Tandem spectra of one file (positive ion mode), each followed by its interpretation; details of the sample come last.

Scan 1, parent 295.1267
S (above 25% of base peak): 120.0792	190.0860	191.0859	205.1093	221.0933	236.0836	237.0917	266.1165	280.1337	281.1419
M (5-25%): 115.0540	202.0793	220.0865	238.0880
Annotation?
Ion C14H19N2O5+, likely [M+H]+ of C14H18N2O5; structure open. Class: Carboxylic acids and derivatives. Retention time: 530 s.
Assigned peaks: 221.0933 = C11H13N2O3+ (loss of C3H6O2); 190.0860 = C11H12NO2+; 115.0540 = C9H7+

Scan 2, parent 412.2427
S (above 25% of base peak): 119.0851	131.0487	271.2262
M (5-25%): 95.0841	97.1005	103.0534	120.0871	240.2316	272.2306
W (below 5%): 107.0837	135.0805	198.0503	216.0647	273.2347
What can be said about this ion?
Level 3: LPE 13:0 | C18H38NO7P | [M+H]+. Retention time: 532 s.
Assigned peaks: 271.2262 = C16H31O3+; 240.2316 = C15H30NO+; 135.0805 = C9H11O+; 131.0487 = C9H7O+; 119.0851 = C9H11+; 107.0837 = C8H11+; 103.0534 = C8H7+; 97.1005 = C7H13+; 95.0841 = C7H11+

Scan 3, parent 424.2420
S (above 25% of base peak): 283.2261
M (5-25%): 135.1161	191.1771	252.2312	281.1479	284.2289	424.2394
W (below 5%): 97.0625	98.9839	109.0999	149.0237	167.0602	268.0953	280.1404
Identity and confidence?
LPE 14:1, C19H38NO7P, [M+H]+; lysophosphatidylethanolamine by its class-specific fragments. Double-bond position and branching are not determined. Retention time: 533 s.
Assigned peaks: 424.2394 = precursor; 283.2261 = C17H31O3+; 281.1479 = C12H26O5P+; 268.0953 = C9H19NO6P+; 252.2312 = C16H30NO+; 191.1771 = C14H23+; 149.0237 = C8H5O3+; 135.1161 = C10H15+; 109.0999 = C8H13+; 98.9839 = H4O4P+; 97.0625 = C6H9O+

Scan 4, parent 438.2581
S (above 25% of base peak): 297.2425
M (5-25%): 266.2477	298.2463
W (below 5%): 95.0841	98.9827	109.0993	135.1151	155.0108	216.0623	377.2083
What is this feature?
[M+H]+ of LPE 15:1, C20H40NO7P (rule-based lipid annotation). Retention time: 555 s.
Assigned peaks: 297.2425 = C18H33O3+; 266.2477 = C17H32NO+; 98.9827 = H4O4P+

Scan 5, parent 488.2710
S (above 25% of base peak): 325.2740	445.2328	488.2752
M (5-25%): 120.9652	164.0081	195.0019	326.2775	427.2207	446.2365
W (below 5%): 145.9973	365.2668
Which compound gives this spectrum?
Ion C22H44NNaO7P+, likely [M+Na]+ of C22H44NO7P; structure open. Class: Glycerophospholipids. Retention time: 615 s.
Assigned peaks: 488.2752 = precursor; 445.2328 = C20H39NaO7P+ (loss of C2H5N); 427.2207 = C20H37NaO6P+ (loss of C2H7NO); 325.2740 = C20H37O3+; 145.9973 = C2H6NNaO3P+

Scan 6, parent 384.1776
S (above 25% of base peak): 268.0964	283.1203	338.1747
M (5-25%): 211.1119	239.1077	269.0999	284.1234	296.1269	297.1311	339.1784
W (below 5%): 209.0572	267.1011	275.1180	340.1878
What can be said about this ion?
Ion C22H26NO5+, likely [M+H]+ of C22H25NO5; structure open. Retention time: 630 s.
Assigned peaks: 340.1878 = C21H26NO3+ (loss of CO2); 338.1747 = C21H24NO3+ (loss of CH2O2); 296.1269 = C18H18NO3+ (loss of C4H8O2); 268.0964 = C16H14NO3+; 267.1011 = C17H15O3+; 239.1077 = C16H15O2+; 211.1119 = C15H15O+

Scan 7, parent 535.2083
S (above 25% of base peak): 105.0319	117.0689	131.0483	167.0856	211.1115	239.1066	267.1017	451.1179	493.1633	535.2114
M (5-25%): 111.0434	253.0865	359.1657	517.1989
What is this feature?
Ion C34H31O6+, likely [M+H]+ of C34H30O6; structure open. Retention time: 650 s.
Assigned peaks: 535.2114 = precursor; 517.1989 = C34H29O5+ (loss of H2O); 493.1633 = C31H25O6+ (loss of C3H6); 451.1179 = C28H19O6+ (loss of C6H12); 359.1657 = C24H23O3+; 267.1017 = C17H15O3+; 253.0865 = C16H13O3+; 239.1066 = C16H15O2+; 211.1115 = C15H15O+; 167.0856 = C13H11+; 131.0483 = C9H7O+; 117.0689 = C9H9+; 111.0434 = C6H7O2+; 105.0319 = C7H5O+
Chance of each structure for C34H30O6 [M+H]+: CC(C)C1=C(O)C(=O)C(C=Cc2ccccc2)=C(C2=C(C=Cc3ccccc3)C(=O)C(O)=C(C(C)C)C2=O)C1=O (in silico), p=0.12; none of these, p=0.88

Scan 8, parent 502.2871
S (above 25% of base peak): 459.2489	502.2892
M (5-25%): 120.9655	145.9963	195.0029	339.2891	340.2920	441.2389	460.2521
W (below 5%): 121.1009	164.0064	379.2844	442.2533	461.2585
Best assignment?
Level 3: C23H46NO7P | [M+Na]+ | LPE 18:1 or isomer. Double-bond position and branching are not determined. Retention time: 652 s.
Assigned peaks: 502.2892 = precursor; 459.2489 = C21H41NaO7P+ (loss of C2H5N); 441.2389 = C21H39NaO6P+ (loss of C2H7NO); 339.2891 = C21H39O3+; 164.0064 = C2H8NNaO4P+; 145.9963 = C2H6NNaO3P+; 121.1009 = C9H13+

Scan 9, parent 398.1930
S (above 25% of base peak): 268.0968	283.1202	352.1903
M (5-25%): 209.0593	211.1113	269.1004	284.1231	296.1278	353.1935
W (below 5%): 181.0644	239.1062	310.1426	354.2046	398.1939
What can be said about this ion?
Ion C23H28NO5+, likely [M+H]+ of C23H27NO5; structure open. Retention time: 653 s.
Assigned peaks: 398.1939 = precursor; 354.2046 = C22H28NO3+ (loss of CO2); 352.1903 = C22H26NO3+ (loss of CH2O2); 310.1426 = C19H20NO3+ (loss of C4H8O2); 296.1278 = C18H18NO3+; 268.0968 = C16H14NO3+; 211.1113 = C15H15O+; 209.0593 = C14H9O2+

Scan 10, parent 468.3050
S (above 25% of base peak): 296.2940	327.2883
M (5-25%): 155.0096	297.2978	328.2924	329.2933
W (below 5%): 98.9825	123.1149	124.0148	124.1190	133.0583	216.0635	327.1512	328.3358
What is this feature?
Level 3: LPE 17:0 | C22H46NO7P | [M+H]+. Branching and the place of the chain on the backbone are not determined. Retention time: 665 s.
Assigned peaks: 327.2883 = C20H39O3+; 296.2940 = C19H38NO+; 155.0096 = C3H8O5P+; 124.0148 = C2H7NO3P+; 123.1149 = C9H15+; 98.9825 = H4O4P+

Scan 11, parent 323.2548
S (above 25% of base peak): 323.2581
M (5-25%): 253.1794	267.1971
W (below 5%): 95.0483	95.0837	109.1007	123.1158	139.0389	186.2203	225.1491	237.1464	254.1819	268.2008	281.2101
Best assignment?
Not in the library, but it fragments like Photopyrone B (CC(C)CCCCc1c(O)cc(CC(C)C)oc1=O) offset by +56.0626 = +C4H8. That gives C20H34O3 ([M+H]+). The link is tentative. Retention time: 702 s.
Assigned peaks: 323.2581 = precursor; 281.2101 = C17H29O3+ (loss of C3H6); 267.1971 = C16H27O3+ (loss of C4H8); 253.1794 = C15H25O3+ (loss of C5H10); 237.1464 = C14H21O3+ (loss of C6H14); 225.1491 = C13H21O3+ (loss of C7H14); 139.0389 = C7H7O3+; 109.1007 = C8H13+; 95.0837 = C7H11+; 95.0483 = C6H7O+

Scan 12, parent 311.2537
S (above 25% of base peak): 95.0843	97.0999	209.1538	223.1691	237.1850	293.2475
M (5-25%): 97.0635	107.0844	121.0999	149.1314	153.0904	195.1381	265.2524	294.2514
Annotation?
Ion formula C19H35O3+; adduct and structure open. Retention time: 702 s.
Assigned peaks: 293.2475 = C19H33O2+ (loss of H2O); 265.2524 = C18H33O+ (loss of CH2O2); 237.1850 = C15H25O2+ (loss of C4H10O); 223.1691 = C14H23O2+ (loss of C5H12O); 209.1538 = C13H21O2+; 195.1381 = C12H19O2+; 153.0904 = C9H13O2+; 149.1314 = C11H17+; 121.0999 = C9H13+; 107.0844 = C8H11+; 97.0999 = C7H13+; 97.0635 = C6H9O+; 95.0843 = C7H11+

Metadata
Organism: Photorhabdus or Xenorhabdus
MS platform: impact
Preparation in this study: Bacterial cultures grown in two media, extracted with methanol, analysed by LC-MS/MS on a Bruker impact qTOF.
Material: bacterial culture extract
Extract: methanol
Method: Bruker impact qTOF LC-MS/MS
Dataset: PhotoXeno Thai screen
